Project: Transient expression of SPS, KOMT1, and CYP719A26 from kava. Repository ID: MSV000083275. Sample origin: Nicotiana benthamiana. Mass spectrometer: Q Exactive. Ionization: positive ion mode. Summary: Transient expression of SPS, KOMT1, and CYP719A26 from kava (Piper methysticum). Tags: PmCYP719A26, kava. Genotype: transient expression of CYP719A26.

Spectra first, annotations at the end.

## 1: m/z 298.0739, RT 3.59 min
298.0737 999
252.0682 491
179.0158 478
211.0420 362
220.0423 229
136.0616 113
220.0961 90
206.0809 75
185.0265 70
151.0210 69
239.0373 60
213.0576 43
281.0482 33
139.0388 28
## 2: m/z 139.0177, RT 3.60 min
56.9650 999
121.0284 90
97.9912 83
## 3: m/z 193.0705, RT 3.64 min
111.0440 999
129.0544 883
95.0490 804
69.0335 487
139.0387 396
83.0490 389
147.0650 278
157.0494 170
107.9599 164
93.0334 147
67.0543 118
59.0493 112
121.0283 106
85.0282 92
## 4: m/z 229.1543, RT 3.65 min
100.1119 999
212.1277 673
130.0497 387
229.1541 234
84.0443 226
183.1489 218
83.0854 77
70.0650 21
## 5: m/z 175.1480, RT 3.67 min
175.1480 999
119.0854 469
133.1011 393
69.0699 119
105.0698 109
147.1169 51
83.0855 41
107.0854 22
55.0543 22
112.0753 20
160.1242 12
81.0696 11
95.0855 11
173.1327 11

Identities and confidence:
1 (298.0739): Ion formula probably C13H16NO5S+. Estimated probability 0.76.
Peak formulas, by exact mass: 298.0737 = C13H16NO5S+ (precursor) | 281.0482 = C13H13O5S+ (NH3 lost) | 252.0682 = C12H14NO3S+ (CH2O2 lost) | 239.0373 = C11H11O4S+ (C2H5NO lost) | 220.0961 = C12H14NO3+ (CH2O2S lost) | 220.0423 = C11H10NO2S+ (C2H6O3 lost) | 213.0576 = C10H13O3S+ (C3H3NO2 lost) | 211.0420 = C10H11O3S+ (C3H5NO2 lost) | 206.0809 = C11H12NO3+ (C2H4O2S lost) | 185.0265 = C8H9O3S+ (C5H7NO2 lost) | 179.0158 = C9H7O2S+ (C4H9NO3 lost) | 151.0210 = C8H7OS+ (C5H9NO4 lost) | 139.0388 = C7H7O3+ (C6H9NO2S lost)
2 (139.0177): No confident match or formula.
3 (193.0705): Level 2: Quinic acid | C7H12O6 | [M+H]+ | O=C(O)C1(O)CC(O)C(O)C(O)C1.
Peak formulas, by exact mass: 157.0494 = C7H9O4+ (2 H2O lost) | 147.0650 = C6H11O4+ (CH2O2 lost) | 139.0387 = C7H7O3+ (3 H2O lost) | 129.0544 = C6H9O3+ (CH2O2 + H2O lost) | 121.0283 = C7H5O2+ (H8O4 lost) | 111.0440 = C6H7O2+ (CH6O4 lost) | 95.0490 = C6H7O+ (CH6O5 lost) | 93.0334 = C6H5O+ (CH8O5 lost) | 85.0282 = C4H5O2+ (C3H8O4 lost) | 83.0490 = C5H7O+ (C2H6O5 lost) | 69.0335 = C4H5O+ (C3H8O5 lost) | 67.0543 = C5H7+ (C2H6O6 lost)
4 (229.1543): Likely formula C11H20N2O3 ([M+H]+, ion C11H21N2O3+). Estimated probability 0.99.
Ranked candidates for C11H20N2O3 [M+H]+: 2-amino-5-(cyclohexylamino)-5-oxopentanoic acid, NC(CCC(=O)NC1CCCCC1)C(=O)O (0.49) | none of these (0.51)
Peak formulas, by exact mass: 229.1541 = C11H21N2O3+ (precursor) | 212.1277 = C11H18NO3+ (NH3 lost) | 183.1489 = C10H19N2O+ (CH2O2 lost) | 130.0497 = C5H8NO3+ (C6H13N lost) | 100.1119 = C6H14N+ (C5H7NO3 lost) | 84.0443 = C4H6NO+ (C7H15NO2 lost) | 83.0854 = C6H11+ (C5H10N2O3 lost)
5 (175.1480): The ion is C13H19+.
Ranked candidates for C13H20O [M+H-H2O]+: 2,5,5-trimethyl-1,3,6,7-tetrahydronaphthalen-2-ol, CC1(O)CC=C2C(=CCCC2(C)C)C1 (0.12) | CC1=CC2=CC(O)CC(C)(C)C2CC1 (in silico) (0.03) | none of these (0.85)
Peak formulas, by exact mass: 175.1480 = C13H19+ (precursor) | 147.1169 = C11H15+ (C2H4 lost) | 133.1011 = C10H13+ (C3H6 lost) | 119.0854 = C9H11+ (C4H8 lost) | 107.0854 = C8H11+ (C5H8 lost) | 105.0698 = C8H9+ (C5H10 lost) | 83.0855 = C6H11+ (C7H8 lost) | 69.0699 = C5H9+ (C8H10 lost) | 55.0543 = C4H7+ (C9H12 lost)
